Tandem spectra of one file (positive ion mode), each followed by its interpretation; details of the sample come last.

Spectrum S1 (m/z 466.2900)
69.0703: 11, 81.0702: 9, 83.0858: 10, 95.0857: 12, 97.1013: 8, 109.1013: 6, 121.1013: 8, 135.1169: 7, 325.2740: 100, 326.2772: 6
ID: lysophosphatidylethanolamine; LPE 17:1; C22H44NO7P; [M+H]+. The chain is known only by its carbons and double bonds. Eluted at 5.0 min.
Peaks: 69.0703 = C5H9+; 81.0702 = C6H9+; 83.0858 = C6H11+; 95.0857 = C7H11+; 97.1013 = C7H13+; 109.1013 = C8H13+; 135.1169 = C10H15+; 325.2740 = C20H37O3+ (C2H8NO4P lost)

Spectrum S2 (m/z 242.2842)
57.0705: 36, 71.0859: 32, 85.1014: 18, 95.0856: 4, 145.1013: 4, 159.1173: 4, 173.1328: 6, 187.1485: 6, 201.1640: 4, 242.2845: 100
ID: Ion formula C16H36N+; adduct and structure open. Class: Organonitrogen compounds. Estimated probability 1.00. Eluted at 5.0 min.
Peaks: 57.0705 = C4H9+ (C12H27N lost); 71.0859 = C5H11+ (C11H25N lost); 85.1014 = C6H13+ (C10H23N lost); 242.2845 = precursor

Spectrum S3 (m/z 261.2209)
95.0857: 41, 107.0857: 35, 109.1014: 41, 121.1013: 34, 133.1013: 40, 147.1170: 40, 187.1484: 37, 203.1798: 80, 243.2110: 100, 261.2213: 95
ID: Ion formula C18H29O+; adduct and structure open. Estimated probability 1.00. Eluted at 5.0 min.
Peaks: 95.0857 = C7H11+ (C11H18O lost); 107.0857 = C8H11+ (C10H18O lost); 109.1014 = C8H13+ (C10H16O lost); 147.1170 = C11H15+ (C7H14O lost); 187.1484 = C14H19+ (C4H10O lost); 203.1798 = C15H23+ (C3H6O lost); 243.2110 = C18H27+ (H2O lost); 261.2213 = precursor

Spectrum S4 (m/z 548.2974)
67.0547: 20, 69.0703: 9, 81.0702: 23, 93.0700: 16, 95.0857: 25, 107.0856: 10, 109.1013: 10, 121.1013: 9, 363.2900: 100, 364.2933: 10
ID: Ion formula C26H47NO9P+; adduct and structure open. Class: Glycerophospholipids. Estimated probability 0.93. Eluted at 5.0 min.
Peaks: 67.0547 = C5H7+; 69.0703 = C5H9+; 81.0702 = C6H9+; 93.0700 = C7H9+; 95.0857 = C7H11+; 107.0856 = C8H11+; 109.1013 = C8H13+; 363.2900 = C23H39O3+ (C3H8NO6P lost)

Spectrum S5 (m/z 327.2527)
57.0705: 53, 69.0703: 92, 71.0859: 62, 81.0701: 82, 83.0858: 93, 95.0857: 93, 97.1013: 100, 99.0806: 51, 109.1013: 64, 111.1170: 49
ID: Ion formula C19H35O4+; adduct and structure open. Estimated probability 1.00. Eluted at 5.0 min.
Peaks: 57.0705 = C4H9+; 69.0703 = C5H9+; 71.0859 = C5H11+; 81.0701 = C6H9+; 83.0858 = C6H11+; 95.0857 = C7H11+; 97.1013 = C7H13+; 99.0806 = C6H11O+; 109.1013 = C8H13+; 111.1170 = C8H15+

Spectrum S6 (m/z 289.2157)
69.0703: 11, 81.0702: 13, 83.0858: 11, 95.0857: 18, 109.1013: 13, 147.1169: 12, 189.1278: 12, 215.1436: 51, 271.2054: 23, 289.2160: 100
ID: Ion formula C19H29O2+; adduct and structure open. Estimated probability 1.00. Eluted at 5.1 min.
Peaks: 69.0703 = C5H9+; 81.0702 = C6H9+; 83.0858 = C6H11+; 95.0857 = C7H11+ (C12H18O2 lost); 109.1013 = C8H13+ (C11H16O2 lost); 147.1169 = C11H15+ (C8H14O2 lost); 189.1278 = C13H17O+ (C6H12O lost); 215.1436 = C15H19O+ (C4H10O lost); 271.2054 = C19H27O+ (H2O lost); 289.2160 = precursor

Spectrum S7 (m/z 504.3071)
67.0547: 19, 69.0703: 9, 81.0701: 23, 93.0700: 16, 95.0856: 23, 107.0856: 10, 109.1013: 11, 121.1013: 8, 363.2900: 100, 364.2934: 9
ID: lysophosphatidylethanolamine; LPE 20:3; C25H46NO7P; [M+H]+. Eluted at 5.1 min.
Peaks: 67.0547 = C5H7+; 69.0703 = C5H9+; 81.0701 = C6H9+; 93.0700 = C7H9+; 95.0856 = C7H11+; 107.0856 = C8H11+; 109.1013 = C8H13+; 363.2900 = C23H39O3+ (C2H8NO4P lost)

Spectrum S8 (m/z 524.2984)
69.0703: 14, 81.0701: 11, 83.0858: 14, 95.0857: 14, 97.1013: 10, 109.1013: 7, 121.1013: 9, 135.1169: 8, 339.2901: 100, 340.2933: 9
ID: Ion formula C24H47NO9P+; adduct and structure open. Class: Glycerophospholipids. Estimated probability 1.00. Eluted at 5.1 min.
Peaks: 69.0703 = C5H9+; 81.0701 = C6H9+; 83.0858 = C6H11+; 95.0857 = C7H11+; 97.1013 = C7H13+; 109.1013 = C8H13+; 135.1169 = C10H15+; 339.2901 = C21H39O3+ (C3H8NO6P lost)

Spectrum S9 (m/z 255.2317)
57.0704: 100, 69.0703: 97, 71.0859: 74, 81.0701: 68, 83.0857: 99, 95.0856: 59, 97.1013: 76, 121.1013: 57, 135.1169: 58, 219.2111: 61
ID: Ion formula C16H31O2+; adduct and structure open. Class: Fatty Acyls. Estimated probability 1.00. Eluted at 5.1 min.
Peaks: 57.0704 = C4H9+ (C12H22O2 lost); 69.0703 = C5H9+ (C11H22O2 lost); 71.0859 = C5H11+ (C11H20O2 lost); 81.0701 = C6H9+ (C10H22O2 lost); 83.0857 = C6H11+ (C10H20O2 lost); 95.0856 = C7H11+ (C9H20O2 lost); 97.1013 = C7H13+ (C9H18O2 lost); 135.1169 = C10H15+ (C6H16O2 lost); 219.2111 = C16H27+ (2 H2O lost)

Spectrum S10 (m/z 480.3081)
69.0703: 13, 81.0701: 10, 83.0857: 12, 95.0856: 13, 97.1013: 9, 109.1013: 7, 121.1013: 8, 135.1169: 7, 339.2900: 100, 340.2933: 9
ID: Level 3: LPE 18:1 | C23H46NO7P | [M+H]+. Eluted at 5.1 min.
Peaks: 69.0703 = C5H9+; 81.0701 = C6H9+; 83.0857 = C6H11+; 95.0856 = C7H11+; 97.1013 = C7H13+; 109.1013 = C8H13+; 135.1169 = C10H15+; 339.2900 = C21H39O3+ (C2H8NO4P lost)

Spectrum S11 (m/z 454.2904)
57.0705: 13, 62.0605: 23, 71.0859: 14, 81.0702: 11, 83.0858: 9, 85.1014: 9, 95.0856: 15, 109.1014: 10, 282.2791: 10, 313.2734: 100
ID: Lipid: LPE 16:0 (C21H44NO7P, [M+H]+). Eluted at 5.1 min.
Peaks: 57.0705 = C4H9+; 62.0605 = C2H8NO+; 71.0859 = C5H11+; 81.0702 = C6H9+; 83.0858 = C6H11+; 85.1014 = C6H13+; 95.0856 = C7H11+; 109.1014 = C8H13+; 282.2791 = C18H36NO+ (C3H9O6P lost); 313.2734 = C19H37O3+ (C2H8NO4P lost)

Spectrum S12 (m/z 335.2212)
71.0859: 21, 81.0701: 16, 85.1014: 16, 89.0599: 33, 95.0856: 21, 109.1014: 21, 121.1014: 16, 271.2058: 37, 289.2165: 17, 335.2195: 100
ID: No confident match or formula. Eluted at 5.1 min.

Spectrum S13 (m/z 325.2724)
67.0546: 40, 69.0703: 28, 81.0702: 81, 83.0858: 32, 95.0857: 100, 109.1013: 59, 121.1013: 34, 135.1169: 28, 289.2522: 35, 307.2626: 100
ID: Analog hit: FA 16:1 | [M+H-H2O]+ | delta +88.0524 | +C4H8O2. Ion formula C20H37O3+. The formula is firmer than the structure. Eluted at 5.2 min.
Peaks: 67.0546 = C5H7+; 69.0703 = C5H9+; 81.0702 = C6H9+; 83.0858 = C6H11+; 95.0857 = C7H11+; 109.1013 = C8H13+; 135.1169 = C10H15+ (C10H22O3 lost); 307.2626 = C20H35O2+ (H2O lost)

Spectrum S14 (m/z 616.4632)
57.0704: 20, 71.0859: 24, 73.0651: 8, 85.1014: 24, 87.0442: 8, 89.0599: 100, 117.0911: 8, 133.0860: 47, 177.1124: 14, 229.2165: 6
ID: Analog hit: Polidocanol | CCCCCCCCCCCCOCCOCCOCCOCCOCCOCCOCCOCCOCCO | [M+NH4]+ | delta +15.9949 | +O. That gives C30H62O11 ([M+NH4]+). Most simply an extra oxygen (hydroxylated or oxidized form), position undetermined. Eluted at 5.2 min.
Peaks: 57.0704 = C4H9+; 71.0859 = C5H11+; 73.0651 = C4H9O+; 85.1014 = C6H13+; 87.0442 = C4H7O2+; 89.0599 = C4H9O2+; 117.0911 = C6H13O2+; 177.1124 = C8H17O4+; 229.2165 = C14H29O2+

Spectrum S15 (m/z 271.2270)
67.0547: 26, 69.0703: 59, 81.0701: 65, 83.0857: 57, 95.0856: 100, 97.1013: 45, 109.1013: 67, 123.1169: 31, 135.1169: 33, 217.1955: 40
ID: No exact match. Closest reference: FA 18:2;O ([M+H]+ 297.2424), shifted by -26.0157 (-C2H2). That gives C16H30O3 ([M+H]+). Most simply C2H2 fewer, position undetermined. The link is tentative. Eluted at 5.2 min.
Peaks: 67.0547 = C5H7+; 69.0703 = C5H9+; 81.0701 = C6H9+ (C10H22O3 lost); 83.0857 = C6H11+ (C10H20O3 lost); 95.0856 = C7H11+ (C9H20O3 lost); 97.1013 = C7H13+ (C9H18O3 lost); 109.1013 = C8H13+ (C8H18O3 lost); 123.1169 = C9H15+ (C7H16O3 lost); 135.1169 = C10H15+ (C6H16O3 lost); 217.1955 = C16H25+ (3 H2O lost)

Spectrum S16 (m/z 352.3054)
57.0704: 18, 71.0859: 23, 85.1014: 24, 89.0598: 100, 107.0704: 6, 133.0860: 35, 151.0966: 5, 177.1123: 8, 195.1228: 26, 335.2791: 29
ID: Ion C18H42NO5+, likely [M+NH4]+ of C18H38O5; structure open. Class: Organooxygen compounds. Estimated probability 0.97. Eluted at 5.2 min.
Ranked candidates for C18H38O5 [M+NH4]+: 2-[2-[2-(2-decoxyethoxy)ethoxy]ethoxy]ethanol, CCCCCCCCCCOCCOCCOCCOCCO 0.37; 2-[2-[2-[2-(8-methylnonoxy)ethoxy]ethoxy]ethoxy]ethanol, CC(C)CCCCCCCOCCOCCOCCOCCO 0.05; not listed 0.58
Peaks: 57.0704 = C4H9+; 71.0859 = C5H11+; 85.1014 = C6H13+; 107.0704 = C4H11O3+; 151.0966 = C6H15O4+; 195.1228 = C8H19O5+ (C10H23N lost); 335.2791 = C18H39O5+ (NH3 lost)

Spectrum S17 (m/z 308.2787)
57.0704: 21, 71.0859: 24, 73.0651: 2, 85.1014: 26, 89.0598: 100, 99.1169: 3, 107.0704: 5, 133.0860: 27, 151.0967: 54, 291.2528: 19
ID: Ion C16H38NO4+, likely [M+NH4]+ of C16H34O4; structure open. Class: Organooxygen compounds. Estimated probability 0.98. Eluted at 5.2 min.
Ranked candidates for C16H34O4 [M+NH4]+: 2-[2-(2-decoxyethoxy)ethoxy]ethanol, CCCCCCCCCCOCCOCCOCCO 0.49; 2-[2-[2-(8-methylnonoxy)ethoxy]ethoxy]ethanol, CC(C)CCCCCCCOCCOCCOCCO 0.14; 2-[2-[2-(3-methylnonoxy)ethoxy]ethoxy]ethanol, CCCCCCC(C)CCOCCOCCOCCO 0.06; 2-[2-[2-(7-methylnonoxy)ethoxy]ethoxy]ethanol, CCC(C)CCCCCCOCCOCCOCCO 0.04; not listed 0.27
Peaks: 57.0704 = C4H9+; 71.0859 = C5H11+; 85.1014 = C6H13+; 107.0704 = C4H11O3+; 151.0967 = C6H15O4+ (C10H23N lost); 291.2528 = C16H35O4+ (NH3 lost)

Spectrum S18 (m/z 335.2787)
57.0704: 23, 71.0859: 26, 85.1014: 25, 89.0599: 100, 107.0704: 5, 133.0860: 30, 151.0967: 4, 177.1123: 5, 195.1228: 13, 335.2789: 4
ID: Ion formula C18H39O5+; adduct and structure open. Class: Organooxygen compounds. Estimated probability 1.00. Eluted at 5.2 min.
Peaks: 57.0704 = C4H9+; 71.0859 = C5H11+; 85.1014 = C6H13+; 107.0704 = C4H11O3+; 151.0967 = C6H15O4+ (C12H24O lost); 195.1228 = C8H19O5+ (C10H20 lost); 335.2789 = precursor

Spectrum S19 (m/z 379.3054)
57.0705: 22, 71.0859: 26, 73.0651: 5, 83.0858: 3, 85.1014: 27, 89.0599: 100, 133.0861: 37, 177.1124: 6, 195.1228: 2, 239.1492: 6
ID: Ion formula C20H43O6+; adduct and structure open. Class: Organooxygen compounds. Estimated probability 1.00. Eluted at 5.2 min.
Peaks: 57.0705 = C4H9+; 71.0859 = C5H11+; 73.0651 = C4H9O+; 85.1014 = C6H13+; 89.0599 = C4H9O2+; 177.1124 = C8H17O4+; 239.1492 = C10H23O6+ (C10H20 lost)

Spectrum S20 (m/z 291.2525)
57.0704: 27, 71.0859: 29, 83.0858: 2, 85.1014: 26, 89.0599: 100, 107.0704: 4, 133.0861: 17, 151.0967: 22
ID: Ion formula C16H35O4+; adduct and structure open. Class: Organooxygen compounds. Estimated probability 1.00. Eluted at 5.2 min.
Peaks: 57.0704 = C4H9+; 71.0859 = C5H11+; 85.1014 = C6H13+; 151.0967 = C6H15O4+ (C10H20 lost)

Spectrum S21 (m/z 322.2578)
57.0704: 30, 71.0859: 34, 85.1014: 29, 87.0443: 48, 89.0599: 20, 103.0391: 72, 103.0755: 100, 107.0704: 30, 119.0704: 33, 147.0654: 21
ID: Ion C16H36NO5+, likely [M+NH4]+ of C16H32O5; structure open. Estimated probability 0.97. Eluted at 5.2 min.
Peaks: 57.0704 = C4H9+; 71.0859 = C5H11+; 85.1014 = C6H13+; 87.0443 = C4H7O2+; 89.0599 = C4H9O2+; 103.0391 = C4H7O3+; 103.0755 = C5H11O2+; 107.0704 = C4H11O3+; 119.0704 = C5H11O3+; 147.0654 = C6H11O4+ (C10H25NO lost)

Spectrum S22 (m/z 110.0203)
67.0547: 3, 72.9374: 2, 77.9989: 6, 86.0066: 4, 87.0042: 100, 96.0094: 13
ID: Unassigned. Eluted at 5.2 min.

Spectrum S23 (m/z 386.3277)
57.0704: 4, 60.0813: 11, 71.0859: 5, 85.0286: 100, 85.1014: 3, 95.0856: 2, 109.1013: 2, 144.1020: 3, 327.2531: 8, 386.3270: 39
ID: Fragments are those of a acylcarnitine. Mass fits CAR 15:0, C22H43NO4, as [M+H]+. Eluted at 5.2 min.
Peaks: 57.0704 = C4H9+; 60.0813 = C3H10N+; 71.0859 = C5H11+; 85.0286 = C4H5O2+; 327.2531 = C19H35O4+ (C3H9N lost); 386.3270 = precursor

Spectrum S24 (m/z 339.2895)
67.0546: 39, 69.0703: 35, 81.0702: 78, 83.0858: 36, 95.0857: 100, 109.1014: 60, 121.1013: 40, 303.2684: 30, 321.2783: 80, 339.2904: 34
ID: Ion formula C21H39O3+; adduct and structure open. Class: Fatty Acyls. Estimated probability 1.00. Eluted at 5.3 min.
Peaks: 67.0546 = C5H7+; 69.0703 = C5H9+; 81.0702 = C6H9+; 83.0858 = C6H11+; 95.0857 = C7H11+; 109.1014 = C8H13+; 303.2684 = C21H35O+ (2 H2O lost); 321.2783 = C21H37O2+ (H2O lost); 339.2904 = precursor

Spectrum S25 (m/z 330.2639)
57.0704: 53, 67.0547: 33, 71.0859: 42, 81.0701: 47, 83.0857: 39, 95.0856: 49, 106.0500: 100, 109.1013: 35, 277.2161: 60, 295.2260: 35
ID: Ion formula C18H36NO4+; adduct and structure open. Estimated probability 1.00. Eluted at 5.3 min.
Peaks: 57.0704 = C4H9+; 67.0547 = C5H7+; 71.0859 = C5H11+; 81.0701 = C6H9+; 83.0857 = C6H11+; 95.0856 = C7H11+; 109.1013 = C8H13+; 277.2161 = C18H29O2+ (2 H2O + NH3 lost); 295.2260 = C18H31O3+ (H2O + NH3 lost)

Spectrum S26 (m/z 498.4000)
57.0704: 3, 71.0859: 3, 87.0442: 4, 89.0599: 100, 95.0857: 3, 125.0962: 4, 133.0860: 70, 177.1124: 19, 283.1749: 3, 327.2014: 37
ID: Ion C25H56NO8+, likely [M+NH4]+ of C25H52O8; structure open. Class: Organooxygen compounds. Estimated probability 0.95. Eluted at 5.3 min.
Ranked candidates for C25H52O8 [M+NH4]+: CCCCCCCCCCCOCCOCCOCCOCCOCCOCCOCCO 0.10; CCCCCCCCCC(C)OCCOCCOCCOCCOCCOCCOCCO (in silico) 0.03; not listed 0.87
Peaks: 87.0442 = C4H7O2+; 89.0599 = C4H9O2+; 177.1124 = C8H17O4+; 327.2014 = C14H31O8+ (C11H25N lost)

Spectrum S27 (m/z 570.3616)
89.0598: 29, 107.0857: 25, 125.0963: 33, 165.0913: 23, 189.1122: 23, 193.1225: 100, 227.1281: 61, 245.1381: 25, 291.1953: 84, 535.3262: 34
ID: Ion formula C28H53NNaO9+; adduct and structure open. This ion alone may not settle the call. Estimated probability 0.94. Eluted at 5.3 min.
Peaks: 89.0598 = C4H9O2+; 107.0857 = C8H11+; 165.0913 = C10H13O2+; 189.1122 = C9H17O4+; 193.1225 = C12H17O2+; 227.1281 = C12H19O4+; 245.1381 = C12H21O5+; 291.1953 = C18H27O3+

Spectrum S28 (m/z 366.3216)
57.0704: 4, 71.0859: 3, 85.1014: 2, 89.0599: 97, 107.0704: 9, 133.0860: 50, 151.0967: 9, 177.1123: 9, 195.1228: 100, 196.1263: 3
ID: Ion C19H44NO5+, likely [M+NH4]+ of C19H40O5; structure open. Class: Organooxygen compounds. Estimated probability 0.99. Eluted at 5.3 min.
Ranked candidates for C19H40O5 [M+NH4]+: 2-[2-[2-(2-undecoxyethoxy)ethoxy]ethoxy]ethanol, CCCCCCCCCCCOCCOCCOCCOCCO 0.49; not listed 0.51
Peaks: 107.0704 = C4H11O3+; 151.0967 = C6H15O4+; 195.1228 = C8H19O5+ (C11H25N lost)

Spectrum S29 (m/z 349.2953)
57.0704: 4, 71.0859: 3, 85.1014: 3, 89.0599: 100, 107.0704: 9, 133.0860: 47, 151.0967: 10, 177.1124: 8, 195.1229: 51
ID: Ion C19H41O5+, likely [M+H]+ of C19H40O5; structure open. Class: Organooxygen compounds. Estimated probability 0.98. Eluted at 5.3 min.
Ranked candidates for C19H40O5 [M+H]+: 2-[2-[2-(2-undecoxyethoxy)ethoxy]ethoxy]ethanol, CCCCCCCCCCCOCCOCCOCCOCCO 0.43; 2-[2-[2-[2-(3-methyldecoxy)ethoxy]ethoxy]ethoxy]ethanol, CCCCCCCC(C)CCOCCOCCOCCOCCO 0.06; 2-[2-[2-[2-(2-methyldecoxy)ethoxy]ethoxy]ethoxy]ethanol, CCCCCCCCC(C)COCCOCCOCCOCCO 0.05; 2-[2-[2-[2-(9-methyldecoxy)ethoxy]ethoxy]ethoxy]ethanol, CC(C)CCCCCCCCOCCOCCOCCOCCO 0.04; 2-[2-[2-[2-(4-methyldecoxy)ethoxy]ethoxy]ethoxy]ethanol, CCCCCCC(C)CCCOCCOCCOCCOCCO 0.03; not listed 0.39
Peaks: 107.0704 = C4H11O3+; 151.0967 = C6H15O4+ (C13H26O lost); 195.1229 = C8H19O5+ (C11H22 lost)

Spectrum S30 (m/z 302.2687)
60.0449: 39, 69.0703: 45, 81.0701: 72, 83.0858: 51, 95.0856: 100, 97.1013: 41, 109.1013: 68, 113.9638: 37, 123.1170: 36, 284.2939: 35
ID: Ion formula probably C17H36NO3+. Estimated probability 0.78. Eluted at 5.3 min.
Peaks: 60.0449 = C2H6NO+; 69.0703 = C5H9+; 81.0701 = C6H9+; 83.0858 = C6H11+; 95.0856 = C7H11+; 97.1013 = C7H13+; 109.1013 = C8H13+ (C9H23NO3 lost); 123.1170 = C9H15+ (C8H21NO3 lost)

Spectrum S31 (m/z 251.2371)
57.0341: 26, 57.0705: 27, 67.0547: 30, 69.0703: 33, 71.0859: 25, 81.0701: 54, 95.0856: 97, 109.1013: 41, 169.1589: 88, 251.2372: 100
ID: Ion formula C17H31O+; adduct and structure open. Class: Organooxygen compounds. Estimated probability 1.00. Eluted at 5.4 min.
Peaks: 57.0341 = C3H5O+ (C14H26 lost); 57.0705 = C4H9+ (C13H22O lost); 67.0547 = C5H7+ (C12H24O lost); 69.0703 = C5H9+ (C12H22O lost); 71.0859 = C5H11+ (C12H20O lost); 81.0701 = C6H9+ (C11H22O lost); 95.0856 = C7H11+ (C10H20O lost); 109.1013 = C8H13+ (C9H18O lost); 169.1589 = C11H21O+ (C6H10 lost); 251.2372 = precursor

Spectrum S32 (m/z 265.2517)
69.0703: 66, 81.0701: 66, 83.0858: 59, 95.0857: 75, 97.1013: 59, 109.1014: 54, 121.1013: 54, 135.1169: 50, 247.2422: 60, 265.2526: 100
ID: [M+H-H2O]+ of FA 18:1, C18H34O2; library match, given at the level the spectrum supports. Double-bond position and branching are not determined. Belongs to fatty acid. Eluted at 5.4 min.
Peaks: 69.0703 = C5H9+ (C13H24O lost); 81.0701 = C6H9+ (C12H24O lost); 83.0858 = C6H11+ (C12H22O lost); 95.0857 = C7H11+ (C11H22O lost); 97.1013 = C7H13+ (C11H20O lost); 109.1014 = C8H13+ (C10H20O lost); 135.1169 = C10H15+ (C8H18O lost); 247.2422 = C18H31+ (H2O lost); 265.2526 = precursor

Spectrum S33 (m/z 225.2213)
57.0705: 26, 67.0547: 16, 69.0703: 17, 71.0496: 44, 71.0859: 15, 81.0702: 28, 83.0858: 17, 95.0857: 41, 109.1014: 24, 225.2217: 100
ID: Ion formula C15H29O+; adduct and structure open. Estimated probability 1.00. Eluted at 5.4 min.
Peaks: 57.0705 = C4H9+ (C11H20O lost); 67.0547 = C5H7+ (C10H22O lost); 69.0703 = C5H9+ (C10H20O lost); 71.0496 = C4H7O+ (C11H22 lost); 71.0859 = C5H11+ (C10H18O lost); 81.0702 = C6H9+ (C9H20O lost); 83.0858 = C6H11+ (C9H18O lost); 95.0857 = C7H11+ (C8H18O lost); 109.1014 = C8H13+ (C7H16O lost); 225.2217 = precursor

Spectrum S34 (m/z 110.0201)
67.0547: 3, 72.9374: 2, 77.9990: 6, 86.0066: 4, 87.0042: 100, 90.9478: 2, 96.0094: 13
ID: No confident match or formula. Eluted at 5.4 min.

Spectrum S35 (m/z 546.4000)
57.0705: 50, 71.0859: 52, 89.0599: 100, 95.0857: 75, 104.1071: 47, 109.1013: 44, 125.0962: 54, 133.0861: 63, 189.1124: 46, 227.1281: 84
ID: Ion formula C29H56NO8+; adduct and structure open. Estimated probability 0.92. Eluted at 5.4 min.
Peaks: 57.0705 = C4H9+; 71.0859 = C5H11+; 95.0857 = C7H11+; 109.1013 = C8H13+; 189.1124 = C9H17O4+; 227.1281 = C12H19O4+

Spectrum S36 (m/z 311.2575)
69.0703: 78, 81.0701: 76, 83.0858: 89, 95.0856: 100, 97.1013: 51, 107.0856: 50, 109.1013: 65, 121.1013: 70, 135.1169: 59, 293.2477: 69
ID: Ion formula C19H35O3+; adduct and structure open. Class: Glycerolipids. Estimated probability 1.00. Eluted at 5.4 min.
Peaks: 69.0703 = C5H9+; 81.0701 = C6H9+; 83.0858 = C6H11+; 95.0856 = C7H11+; 97.1013 = C7H13+; 107.0856 = C8H11+; 109.1013 = C8H13+; 135.1169 = C10H15+ (C9H20O3 lost); 293.2477 = C19H33O2+ (H2O lost)

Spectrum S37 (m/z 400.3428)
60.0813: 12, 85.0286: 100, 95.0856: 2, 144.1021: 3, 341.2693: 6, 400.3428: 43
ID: Ion formula C23H46NO4+; adduct and structure open. Class: Fatty Acyls. Estimated probability 1.00. Eluted at 5.4 min.
Peaks: 60.0813 = C3H10N+; 85.0286 = C4H5O2+; 341.2693 = C20H37O4+ (C3H9N lost); 400.3428 = precursor

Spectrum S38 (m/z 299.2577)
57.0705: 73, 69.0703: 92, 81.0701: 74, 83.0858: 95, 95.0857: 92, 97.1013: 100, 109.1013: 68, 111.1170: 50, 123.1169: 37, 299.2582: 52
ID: Ion formula C18H35O3+; adduct and structure open. Class: Fatty Acyls. Estimated probability 1.00. Eluted at 5.4 min.
Peaks: 57.0705 = C4H9+; 69.0703 = C5H9+; 81.0701 = C6H9+; 83.0858 = C6H11+; 95.0857 = C7H11+; 97.1013 = C7H13+; 109.1013 = C8H13+ (C10H22O3 lost); 111.1170 = C8H15+ (C10H20O3 lost); 123.1169 = C9H15+ (C9H20O3 lost); 299.2582 = precursor

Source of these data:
Sample origin: Homo sapiens
Instrument: Q Exactive
Material: vagina
Clinical group: healthy
Extract: ethanol-water (9:1)
Method: C18 positive ESI, Q Exactive
Data set: Amerindians UrbanizationGradient
Keywords: feces, urine, skin, urban
